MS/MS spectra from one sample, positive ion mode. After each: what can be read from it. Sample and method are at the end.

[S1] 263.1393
(99.0803, 4) C6H11O+ (C8H8N2O2 lost)|(110.0603, 3) C6H8NO+ (C8H11NO2 lost)|(124.0755, 6) C7H10NO+ (C7H9NO2 lost)|(138.0550, 4) C7H8NO2+ (C7H11NO lost)|(145.1015, 2) C11H13+ (C3H6N2O3 lost)|(148.0219, 2)|(157.1014, 2) C12H13+ (C2H6N2O3 lost)|(175.1115, 3) C12H15O+ (C2H4N2O2 lost)|(176.1072, 4) C11H14NO+ (C3H5NO2 lost)|(200.1074, 3) C13H14NO+ (CH5NO2 lost)|(204.1018, 3) C12H14NO2+ (C2H5NO lost)|(217.1357, 7)|(218.1177, 8) C13H16NO2+ (CH3NO lost)|(219.1503, 3)|(221.1300, 8)|(227.1178, 3) C14H15N2O+ (2 H2O lost)|(235.1447, 4) C13H19N2O2+ (CO lost)|(245.0379, 3)|(245.1293, 32) C14H17N2O2+ (H2O lost)|(245.1669, 3)|(246.1126, 6) C14H16NO3+ (NH3 lost)|(263.1393, 100) C14H19N2O3+ precursor
Assignment: The ion is C14H19N2O3+. tR 210 s.

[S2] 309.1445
(97.0648, 8) C6H9O+|(109.0649, 7) C7H9O+|(124.0759, 18) C7H10NO+ (C8H11NO4 lost)|(136.0758, 7) C8H10NO+ (C7H11NO4 lost)|(138.0550, 8) C7H8NO2+ (C8H13NO3 lost)|(138.0915, 6) C8H12NO+ (C7H9NO4 lost)|(140.0708, 7) C7H10NO2+ (C8H11NO3 lost)|(152.0707, 21) C8H10NO2+ (C7H11NO3 lost)|(154.0863, 30) C8H12NO2+ (C7H9NO3 lost)|(202.1237, 6)|(203.1069, 6) C13H15O2+ (C2H6N2O3 lost)|(218.1188, 8)|(228.1018, 6) C14H14NO2+ (CH7NO3 lost)|(246.1130, 17) C14H16NO3+ (CH5NO2 lost)|(263.1402, 20) C14H19N2O3+ (CH2O2 lost)|(273.1192, 10)|(273.1501, 7)|(274.1061, 10) C15H16NO4+ (H2O + NH3 lost)|(291.1330, 32) C15H19N2O4+ (H2O lost)|(291.1690, 11)|(292.1175, 95) C15H18NO5+ (NH3 lost)|(309.1427, 100) C15H21N2O5+ precursor
Assignment: The ion is C15H21N2O5+. tR 211 s.

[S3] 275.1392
(95.0492, 4) C6H7O+ (C9H12N2O2 lost)|(136.0758, 8) C8H10NO+ (C7H9NO2 lost)|(137.0831, 4)|(138.0551, 5) C7H8NO2+ (C8H11NO lost)|(159.1170, 3)|(182.0841, 5)|(187.1113, 2)|(230.1175, 17) C14H16NO2+ (CH3NO lost)|(233.1311, 3)|(239.1178, 5) C15H15N2O+ (2 H2O lost)|(257.0928, 14)|(257.1286, 100) C15H17N2O2+ (H2O lost)|(258.1134, 10) C15H16NO3+ (NH3 lost)|(275.1393, 83) C15H19N2O3+ precursor
Assignment: The ion is C15H19N2O3+. tR 213 s.

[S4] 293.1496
(108.0809, 6) C7H10N+ (C8H11NO4 lost)|(122.0602, 5) C7H8NO+ (C8H13NO3 lost)|(124.0759, 7) C7H10NO+ (C8H11NO3 lost)|(126.0914, 4) C7H12NO+ (C8H9NO3 lost)|(136.0758, 18) C8H10NO+ (C7H11NO3 lost)|(138.0553, 6) C7H8NO2+ (C8H13NO2 lost)|(138.0914, 10) C8H12NO+ (C7H9NO3 lost)|(150.0549, 4) C8H8NO2+ (C7H13NO2 lost)|(150.0911, 5) C9H12NO+ (C6H9NO3 lost)|(152.0707, 8) C8H10NO2+ (C7H11NO2 lost)|(161.1322, 4) C12H17+ (C3H4N2O4 lost)|(175.0994, 5)|(187.1115, 6) C13H15O+ (C2H6N2O3 lost)|(230.1174, 8) C14H16NO2+ (CH5NO2 lost)|(232.1339, 5) C14H18NO2+ (CH3NO2 lost)|(247.1448, 21) C14H19N2O2+ (CH2O2 lost)|(248.1281, 14) C14H18NO3+ (CH3NO lost)|(257.1302, 6)|(258.1125, 33) C15H16NO3+ (H2O + NH3 lost)|(275.1392, 62) C15H19N2O3+ (H2O lost)|(276.1228, 8) C15H18NO4+ (NH3 lost)|(293.1494, 100) C15H21N2O4+ precursor
Assignment: The ion is C15H21N2O4+. tR 214 s.
Chance of each structure for C15H20N2O4 [M+H]+: Bripiodionen, CC(C)C1OC(=C2C(=O)C(CC(N)=O)N=C2O)C=CC1C, p=0.09; Epiderstatin, CC1CC(C)C(O)=NC1=CC(=O)CC1CC(=O)N=C(O)C1, p=0.09; CC1CC(C)C(O)=C(C(=N)CC2CC(=O)NC(=O)C2)C1=O, p=0.03; other, p=0.79

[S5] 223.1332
(81.0701, 10) C6H9+ (C7H10O3 lost)|(85.0285, 61) C4H5O2+ (C9H14O lost)|(93.0700, 30) C7H9+ (C6H10O3 lost)|(97.0649, 74) C6H9O+ (C7H10O2 lost)|(105.0699, 12) C8H9+ (C5H10O3 lost)|(107.0856, 8) C8H11+ (C5H8O3 lost)|(119.0856, 12) C9H11+ (C4H8O3 lost)|(121.1012, 45) C9H13+ (C4H6O3 lost)|(123.0805, 24) C8H11O+ (C5H8O2 lost)|(135.1168, 8) C10H15+ (C3H4O3 lost)|(137.0962, 8) C9H13O+ (C4H6O2 lost)|(139.0754, 100) C8H11O2+ (C5H8O lost)|(145.1012, 9) C11H13+ (C2H6O3 lost)|(147.0804, 15) C10H11O+ (C3H8O2 lost)|(159.1167, 8) C12H15+ (CH2O2 + H2O lost)|(163.1119, 25) C11H15O+ (C2H4O2 lost)|(165.0911, 14) C10H13O2+ (C3H6O lost)|(177.1274, 9) C12H17O+ (CH2O2 lost)|(181.1216, 7) C11H17O2+ (C2H2O lost)|(205.1226, 16) C13H17O2+ (H2O lost)|(205.1406, 7)|(206.1172, 16)
Assignment: The ion is C13H19O3+. tR 214 s.

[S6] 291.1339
(110.0602, 2) C6H8NO+ (C9H11NO3 lost)|(124.0761, 7) C7H10NO+ (C8H9NO3 lost)|(136.0761, 3) C8H10NO+ (C7H9NO3 lost)|(148.0759, 4) C9H10NO+ (C6H9NO3 lost)|(150.0916, 3) C9H12NO+ (C6H7NO3 lost)|(159.1168, 3) C12H15+ (C3H4N2O4 lost)|(172.0757, 3) C11H10NO+ (C4H9NO3 lost)|(189.1028, 6) C11H13N2O+ (C4H6O3 lost)|(200.1072, 3) C13H14NO+ (C2H5NO3 lost)|(202.1227, 4) C13H16NO+ (C2H3NO3 lost)|(218.1183, 3) C13H16NO2+ (C2H3NO2 lost)|(220.1210, 5) C12H16N2O2+•|(228.1027, 4) C14H14NO2+ (CH5NO2 lost)|(230.1181, 3) C14H16NO2+ (CH3NO2 lost)|(231.1157, 4)|(245.1306, 7)|(246.1118, 9) C14H16NO3+ (CH3NO lost)|(263.1397, 3) C14H19N2O3+ (CO lost)|(273.1233, 19) C15H17N2O3+ (H2O lost)|(273.1594, 12)|(274.1064, 7) C15H16NO4+ (NH3 lost)|(291.1339, 100) C15H19N2O4+ precursor
Assignment: The ion is C15H19N2O4+. tR 216 s.

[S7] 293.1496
(123.0796, 5) C8H11O+ (C7H10N2O3 lost)|(124.0757, 9) C7H10NO+ (C8H11NO3 lost)|(136.0760, 3) C8H10NO+ (C7H11NO3 lost)|(138.0915, 8) C8H12NO+ (C7H9NO3 lost)|(152.0707, 15) C8H10NO2+ (C7H11NO2 lost)|(188.1073, 4) C12H14NO+ (C3H7NO3 lost)|(189.0909, 4) C12H13O2+ (C3H8N2O2 lost)|(202.1226, 5) C13H16NO+ (C2H5NO3 lost)|(211.1552, 4)|(215.1072, 3) C14H15O2+ (CH6N2O2 lost)|(227.1073, 11)|(230.1174, 10) C14H16NO2+ (CH5NO2 lost)|(232.1331, 4) C14H18NO2+ (CH3NO2 lost)|(233.1284, 4) C13H17N2O2+ (C2H4O2 lost)|(247.1462, 8)|(248.1279, 15) C14H18NO3+ (CH3NO lost)|(257.1274, 4) C15H17N2O2+ (2 H2O lost)|(258.1126, 6) C15H16NO3+ (H2O + NH3 lost)|(275.1017, 4)|(275.1381, 26) C15H19N2O3+ (H2O lost)|(276.1222, 9) C15H18NO4+ (NH3 lost)|(293.1496, 100) C15H21N2O4+ precursor
Assignment: The ion is C15H21N2O4+. tR 220 s.
Chance of each structure for C15H20N2O4 [M+H]+: Bripiodionen, CC(C)C1OC(=C2C(=O)C(CC(N)=O)N=C2O)C=CC1C, p=0.08; Epiderstatin, CC1CC(C)C(O)=NC1=CC(=O)CC1CC(=O)N=C(O)C1, p=0.04; other, p=0.88

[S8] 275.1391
(110.0601, 9) C6H8NO+ (C9H11NO2 lost)|(111.0682, 3)|(122.0601, 5) C7H8NO+ (C8H11NO2 lost)|(123.0441, 3) C7H7O2+ (C8H12N2O lost)|(124.0759, 3) C7H10NO+ (C8H9NO2 lost)|(134.0964, 3) C9H12N+ (C6H7NO3 lost)|(150.0551, 3) C8H8NO2+ (C7H11NO lost)|(162.0914, 6) C10H12NO+ (C5H7NO2 lost)|(190.0863, 3) C11H12NO2+ (C4H7NO lost)|(207.1133, 4) C11H15N2O2+ (C4H4O lost)|(212.1074, 3) C14H14NO+ (CH5NO2 lost)|(219.1137, 3) C12H15N2O2+ (C3H4O lost)|(229.1364, 4)|(230.1176, 7) C14H16NO2+ (CH3NO lost)|(240.1016, 4) C15H14NO2+ (H2O + NH3 lost)|(241.0862, 4)|(247.1456, 5)|(257.0929, 6)|(257.1286, 29) C15H17N2O2+ (H2O lost)|(257.1554, 1)|(258.1127, 11) C15H16NO3+ (NH3 lost)|(275.1391, 100) C15H19N2O3+ precursor
Assignment: The ion is C15H19N2O3+. tR 220 s.

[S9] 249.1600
(110.0600, 2) C6H8NO+ (C8H13NO lost)|(119.0854, 2)|(133.1011, 2) C10H13+ (C4H8N2O2 lost)|(145.1010, 1)|(159.1176, 2)|(161.0961, 3) C11H13O+ (C3H8N2O lost)|(188.1070, 2)|(188.1310, 5) C12H16N2+•|(189.1044, 1)|(189.1269, 1)|(203.1554, 6)|(204.1017, 3) C12H14NO2+ (C2H7N lost)|(205.1707, 3) C13H21N2+ (CO2 lost)|(206.1184, 2)|(207.1492, 2) C12H19N2O+ (C2H2O lost)|(216.1260, 3)|(221.1291, 1)|(231.0762, 1)|(231.1166, 8)|(231.1495, 48) C14H19N2O+ (H2O lost)|(232.0962, 3)|(249.1605, 100) C14H21N2O2+ precursor
Assignment: The ion is C14H21N2O2+. tR 222 s.

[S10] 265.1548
(95.0493, 3) C6H7O+ (C8H14N2O2 lost)|(105.0699, 3) C8H9+ (C6H12N2O3 lost)|(124.0758, 4) C7H10NO+ (C7H11NO2 lost)|(135.0808, 3) C9H11O+ (C5H10N2O2 lost)|(136.0758, 3) C8H10NO+ (C6H11NO2 lost)|(138.0915, 3) C8H12NO+ (C6H9NO2 lost)|(145.1011, 3) C11H13+ (C3H8N2O3 lost)|(149.0965, 3) C10H13O+ (C4H8N2O2 lost)|(150.0914, 15) C9H12NO+ (C5H9NO2 lost)|(159.1171, 5) C12H15+ (C2H6N2O3 lost)|(164.1073, 5) C10H14NO+ (C4H7NO2 lost)|(187.1121, 3) C13H15O+ (CH6N2O2 lost)|(202.1234, 6) C13H16NO+ (CH5NO2 lost)|(206.1173, 6) C12H16NO2+ (C2H5NO lost)|(215.1182, 17) C13H15N2O+ (CH6O2 lost)|(220.1333, 6) C13H18NO2+ (CH3NO lost)|(229.1360, 10)|(233.1290, 4) C13H17N2O2+ (CH4O lost)|(247.0976, 5)|(247.1438, 17) C14H19N2O2+ (H2O lost)|(248.1281, 13) C14H18NO3+ (NH3 lost)|(265.1547, 100) C14H21N2O3+ precursor
Assignment: The ion is C14H21N2O3+. tR 222 s.

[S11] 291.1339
(110.0599, 5) C6H8NO+ (C9H11NO3 lost)|(121.0648, 6) C8H9O+ (C7H10N2O3 lost)|(124.0757, 4) C7H10NO+ (C8H9NO3 lost)|(136.0760, 4) C8H10NO+ (C7H9NO3 lost)|(138.0913, 6) C8H12NO+ (C7H7NO3 lost)|(157.1014, 4) C12H13+ (C3H6N2O4 lost)|(159.0925, 4) C10H11N2+ (C5H8O4 lost)|(200.1071, 5) C13H14NO+ (C2H5NO3 lost)|(202.1226, 7) C13H16NO+ (C2H3NO3 lost)|(205.0971, 14) C11H13N2O2+ (C4H6O2 lost)|(214.1231, 4) C14H16NO+ (CH3NO3 lost)|(217.0982, 11)|(218.0809, 5) C12H12NO3+ (C3H7NO lost)|(228.1028, 6) C14H14NO2+ (CH5NO2 lost)|(230.1182, 6) C14H16NO2+ (CH3NO2 lost)|(231.1128, 4) C13H15N2O2+ (C2H4O2 lost)|(245.1289, 31) C14H17N2O2+ (CH2O2 lost)|(246.1122, 15) C14H16NO3+ (CH3NO lost)|(273.1230, 27) C15H17N2O3+ (H2O lost)|(273.1573, 9)|(274.1071, 12) C15H16NO4+ (NH3 lost)|(291.1335, 100) C15H19N2O4+ precursor
Assignment: The ion is C15H19N2O4+. tR 224 s.

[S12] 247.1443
(131.0858, 2)|(186.1148, 5)|(187.1119, 2)|(201.1414, 4)|(202.0858, 2)|(202.1228, 3)|(203.1545, 8) C13H19N2+ (CO2 lost)|(214.1104, 5)|(229.1047, 6)|(229.1338, 87) C14H17N2O+ (H2O lost)|(230.1174, 3)|(232.1214, 2)|(247.1445, 100) C14H19N2O2+ precursor
Assignment: The ion is C14H19N2O2+. tR 227 s.

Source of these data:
Source given for the study: environmental samples
MS platform: Q Exactive
Sample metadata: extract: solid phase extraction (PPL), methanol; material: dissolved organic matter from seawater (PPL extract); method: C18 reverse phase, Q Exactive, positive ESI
Study: Lab ETNP 2017 and 2018
MassIVE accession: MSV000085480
